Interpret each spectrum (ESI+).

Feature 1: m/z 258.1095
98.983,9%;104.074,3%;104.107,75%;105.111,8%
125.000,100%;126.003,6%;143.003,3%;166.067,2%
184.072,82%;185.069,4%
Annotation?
Ion formula C8H21NO6P+; adduct and structure open. Class: Glycerophospholipids. Confidence 1.00. It comes off at 17 s.
Peaks: 184.072 C5H15NO4P+; 125.000 C2H6O4P+; 104.107 C5H14NO+

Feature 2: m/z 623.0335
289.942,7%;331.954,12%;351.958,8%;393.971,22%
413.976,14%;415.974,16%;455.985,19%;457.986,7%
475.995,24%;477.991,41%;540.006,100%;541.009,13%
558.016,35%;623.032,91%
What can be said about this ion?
Not annotated. It comes off at 34 s.

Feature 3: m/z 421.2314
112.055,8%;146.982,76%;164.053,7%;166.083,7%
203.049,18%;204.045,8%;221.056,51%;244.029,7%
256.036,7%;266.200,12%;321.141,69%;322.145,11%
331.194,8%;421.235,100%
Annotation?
Ion C18H39NaO7P+, likely [M+Na]+ of C18H39O7P; structure open. Confidence 0.94. It comes off at 199 s.
Ranked candidates for C18H39O7P [M+Na]+: 0.16 Tri(butoxyethyl)phosphate, CCCCOCCOP(=O)(OCCOCCCC)OCCOCCCC; 0.84 not listed
Peaks: 421.235 precursor; 321.141 C12H27NaO6P+; 146.982 C2H5NaO4P+

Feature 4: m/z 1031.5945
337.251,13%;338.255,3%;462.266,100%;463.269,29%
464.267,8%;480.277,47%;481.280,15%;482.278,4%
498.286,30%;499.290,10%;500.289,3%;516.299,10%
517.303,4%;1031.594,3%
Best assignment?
Ion formula C52H91N2O14S2+; adduct and structure open. Confidence 1.00. It comes off at 259 s.
Ranked candidates for C26H45NO7S [2M+H]+: 0.30 Taurocholic acid, CC(CCC(=O)NCCS(=O)(=O)O)C1CCC2C3C(O)CC4CC(O)CCC4(C)C3CC(O)C12C; 0.03 CC1CC(O)CC2CC(O)C3C(CC(O)C4(C)C(C(C)CCC(=O)NCCS(=O)(=O)O)CCC34)C12; 0.67 not listed

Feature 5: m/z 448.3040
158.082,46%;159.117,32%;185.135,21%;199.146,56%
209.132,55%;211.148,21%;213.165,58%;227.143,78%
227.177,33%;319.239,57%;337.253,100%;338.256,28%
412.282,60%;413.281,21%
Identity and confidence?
Ion formula C26H42NO5+; adduct and structure open. Confidence 1.00. It comes off at 274 s.
Peaks: 412.282 C26H38NO3+; 337.253 C24H33O+; 319.239 C24H31+; 227.177 C17H23+; 227.143 C16H19O+; 211.148 C16H19+; 209.132 C16H17+; 199.146 C15H19+; 159.117 C12H15+; 158.082 C7H12NO3+

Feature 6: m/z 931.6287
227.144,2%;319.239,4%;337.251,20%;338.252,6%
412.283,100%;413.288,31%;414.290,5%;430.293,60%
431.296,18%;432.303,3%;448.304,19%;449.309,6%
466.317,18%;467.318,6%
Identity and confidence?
Ion formula C52H87N2O12+; adduct and structure open. Class: Steroids and steroid derivatives. Confidence 1.00. It comes off at 274 s.
Ranked candidates for C26H43NO6 [2M+H]+: 0.30 glycocholic acid, CC(CCC(=O)NCC(=O)O)C1CCC2C3C(O)CC4CC(O)CCC4(C)C3CC(O)C12C; 0.70 not listed
Peaks: 466.317 C26H44NO6+; 448.304 C26H42NO5+; 430.293 C26H40NO4+; 412.283 C26H38NO3+; 337.251 C24H33O+

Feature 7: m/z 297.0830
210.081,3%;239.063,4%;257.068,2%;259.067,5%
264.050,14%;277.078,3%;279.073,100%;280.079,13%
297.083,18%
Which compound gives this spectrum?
Neutral formula C14H11F3N2O2 ([M+H]+); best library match Flunixin, SMILES Cc1c(Nc2ncccc2C(=O)O)cccc1C(F)(F)F. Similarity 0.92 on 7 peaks. It comes off at 276 s.
Peaks: 297.083 precursor; 279.073 C14H10F3N2O+; 277.078 C14H11F2N2O2+; 264.050 C13H7F3N2O+•; 239.063 C11H9F2N2O2+

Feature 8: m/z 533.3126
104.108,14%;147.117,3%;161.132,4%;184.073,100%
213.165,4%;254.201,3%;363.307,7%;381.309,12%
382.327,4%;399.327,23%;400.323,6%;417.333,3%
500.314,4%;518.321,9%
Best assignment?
No confident match or formula. It comes off at 295 s.

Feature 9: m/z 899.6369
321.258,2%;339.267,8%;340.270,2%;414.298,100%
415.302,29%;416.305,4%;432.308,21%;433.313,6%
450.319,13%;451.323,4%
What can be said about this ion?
Ion formula C52H87N2O10+; adduct and structure open. Class: Steroids and steroid derivatives. Confidence 1.00. It comes off at 307 s.
Ranked candidates for C26H43NO5 [2M+H]+: 0.30 Glycoursodeoxycholic acid, CC(CCC(=O)NCC(=O)O)C1CCC2C3C(O)CC4CC(O)CCC4(C)C3CCC12C; 0.06 glycodeoxycholic acid, CC(CCC(=O)NCC(=O)O)C1CCC2C3CCC4CC(O)CCC4(C)C3CC(O)C12C; 0.05 Glycohyodeoxycholic acid, CC(CCC(=O)NCC(=O)O)C1CCC2C3CC(O)C4CC(O)CCC4(C)C3CCC12C; 0.59 not listed
Peaks: 450.319 C26H44NO5+; 432.308 C26H42NO4+; 414.298 C26H40NO3+; 339.267 C24H35O+

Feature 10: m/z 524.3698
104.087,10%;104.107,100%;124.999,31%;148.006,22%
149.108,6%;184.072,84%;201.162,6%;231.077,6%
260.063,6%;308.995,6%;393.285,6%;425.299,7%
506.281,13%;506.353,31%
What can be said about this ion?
Level 3: LPC 18:0 | C26H54NO7P | [M+H]+. Branching and the place of the chain on the backbone are not determined. It comes off at 312 s.
Peaks: 425.299 C21H46O6P+; 231.077 C10H16O4P+; 201.162 C15H21+; 184.072 C5H15NO4P+; 124.999 C2H6O4P+; 104.107 C5H14NO+

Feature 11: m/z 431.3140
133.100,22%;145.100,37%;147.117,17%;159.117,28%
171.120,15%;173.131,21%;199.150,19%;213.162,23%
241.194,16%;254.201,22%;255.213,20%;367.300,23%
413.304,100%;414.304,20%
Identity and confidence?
Ion formula C27H43O4+; adduct and structure open. Confidence 1.00. It comes off at 313 s.
Peaks: 413.304 C27H41O3+; 367.300 C26H39O+; 254.201 C19H26+•; 241.194 C18H25+; 213.162 C16H21+; 173.131 C13H17+; 159.117 C12H15+; 147.117 C11H15+; 145.100 C11H13+; 133.100 C10H13+

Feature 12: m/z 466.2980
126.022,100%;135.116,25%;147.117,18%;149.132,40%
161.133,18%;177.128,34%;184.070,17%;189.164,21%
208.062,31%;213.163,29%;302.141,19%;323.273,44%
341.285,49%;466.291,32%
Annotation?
Ion formula C26H44NO4S+; adduct and structure open. Class: Steroids and steroid derivatives. Confidence 1.00. It comes off at 320 s.
Peaks: 302.141 C14H24NO4S+; 213.163 C16H21+; 208.062 C7H14NO4S+; 189.164 C14H21+; 149.132 C11H17+; 147.117 C11H15+; 135.116 C10H15+; 126.022 C2H8NO3S+

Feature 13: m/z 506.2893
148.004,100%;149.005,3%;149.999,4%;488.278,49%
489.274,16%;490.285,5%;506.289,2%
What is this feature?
Ion C26H45NNaO5S+, likely [M+Na]+ of C26H45NO5S; structure open. Confidence 1.00. It comes off at 320 s.
Ranked candidates for C26H45NO5S [M+Na]+: 0.08 CC(CCC(=O)NCCS(=O)(=O)O)C1CCC2C3C(O)CC4CCCCC4(C)C3CCC12C; 0.04 CC(CCC(=O)NCCS(=O)(=O)O)C1CCC2C3CCC4CC(O)CCC4(C)C3CC(C)C12; 0.88 not listed
Peaks: 506.289 precursor; 488.278 C26H43NNaO4S+; 148.004 C2H7NNaO3S+

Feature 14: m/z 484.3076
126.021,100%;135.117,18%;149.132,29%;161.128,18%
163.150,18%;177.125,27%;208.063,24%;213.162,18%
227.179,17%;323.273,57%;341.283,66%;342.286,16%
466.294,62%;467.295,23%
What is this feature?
Putatively Taurolithocholic acid (C26H45NO5S, [M+H]+): CC(CCC(=O)NCCS(=O)(=O)O)C1CCC2C3CCC4CC(O)CCC4(C)C3CCC12C. It comes off at 322 s.
Peaks: 466.294 C26H44NO4S+; 341.283 C24H37O+; 227.179 C17H23+; 213.162 C16H21+; 208.063 C7H14NO4S+ (*C(C)CCC(=O)NCCS(=O)(=O)O); 149.132 C11H17+; 135.117 C10H15+; 126.021 C2H8NO3S+

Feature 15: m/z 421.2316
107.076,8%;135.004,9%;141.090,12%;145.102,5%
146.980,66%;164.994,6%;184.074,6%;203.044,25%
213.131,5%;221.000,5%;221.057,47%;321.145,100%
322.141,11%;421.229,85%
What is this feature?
Ion formula C18H39NaO7P+; adduct and structure open. Confidence 1.00. It comes off at 328 s.
Peaks: 421.229 precursor; 321.145 C12H27NaO6P+; 203.044 C6H13NaO4P+; 146.980 C2H5NaO4P+; 141.090 C8H13O2+

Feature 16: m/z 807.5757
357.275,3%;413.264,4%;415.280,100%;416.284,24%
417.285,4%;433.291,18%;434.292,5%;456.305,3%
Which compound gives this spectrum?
Ion formula C48H80NaO8+; adduct and structure open. Confidence 1.00. It comes off at 340 s.

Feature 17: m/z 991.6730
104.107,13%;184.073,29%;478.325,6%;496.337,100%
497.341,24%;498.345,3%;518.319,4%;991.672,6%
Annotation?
Ion formula C48H101N2O14P2+; adduct and structure open. Confidence 0.98. It comes off at 354 s.
Peaks: 991.672 precursor; 496.337 C24H51NO7P+; 184.073 C5H15NO4P+; 104.107 C5H14NO+

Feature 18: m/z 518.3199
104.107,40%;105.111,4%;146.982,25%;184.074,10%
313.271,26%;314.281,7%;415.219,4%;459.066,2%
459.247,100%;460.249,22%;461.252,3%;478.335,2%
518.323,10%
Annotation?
[M+Na]+ of LPC 16:0, C24H50NO7P. Confidence 0.96. It comes off at 355 s.
Peaks: 518.323 precursor; 459.247 C21H41NaO7P+; 313.271 C19H37O3+; 146.982 C2H5NaO4P+; 104.107 C5H14NO+

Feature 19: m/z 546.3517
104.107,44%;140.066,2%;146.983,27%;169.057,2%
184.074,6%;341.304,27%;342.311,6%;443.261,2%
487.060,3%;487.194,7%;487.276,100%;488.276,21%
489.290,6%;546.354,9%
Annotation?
Tentative: LPC 18:0 (C26H54NO7P, [M+Na]+). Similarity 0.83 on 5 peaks. It comes off at 386 s.
Peaks: 546.354 precursor; 487.276 C23H45NaO7P+; 341.304 C21H41O3+; 146.983 C4H4O4P+; 104.107 C5H14NO+

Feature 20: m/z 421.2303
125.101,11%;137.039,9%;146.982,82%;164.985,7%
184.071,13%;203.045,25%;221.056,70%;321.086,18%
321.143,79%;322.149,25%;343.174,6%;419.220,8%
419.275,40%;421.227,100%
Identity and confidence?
Level 3: C18H39O7P | [M+Na]+ | Tri(butoxyethyl)phosphate or isomer | CCCCOCCOP(=O)(OCCOCCCC)OCCOCCCC. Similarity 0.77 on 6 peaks. It comes off at 392 s.
Peaks: 421.227 precursor; 321.143 C12H27NaO6P+; 146.982 C2H5NaO4P+

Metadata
Source given for the study: animalia
MS platform: maXis
Preparation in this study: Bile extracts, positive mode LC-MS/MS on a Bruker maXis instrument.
Material: bile
Method: positive mode LC-MS/MS, maXis
Data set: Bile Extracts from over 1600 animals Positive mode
Tags: Bile Acids, Animals, Bile Salts
Repository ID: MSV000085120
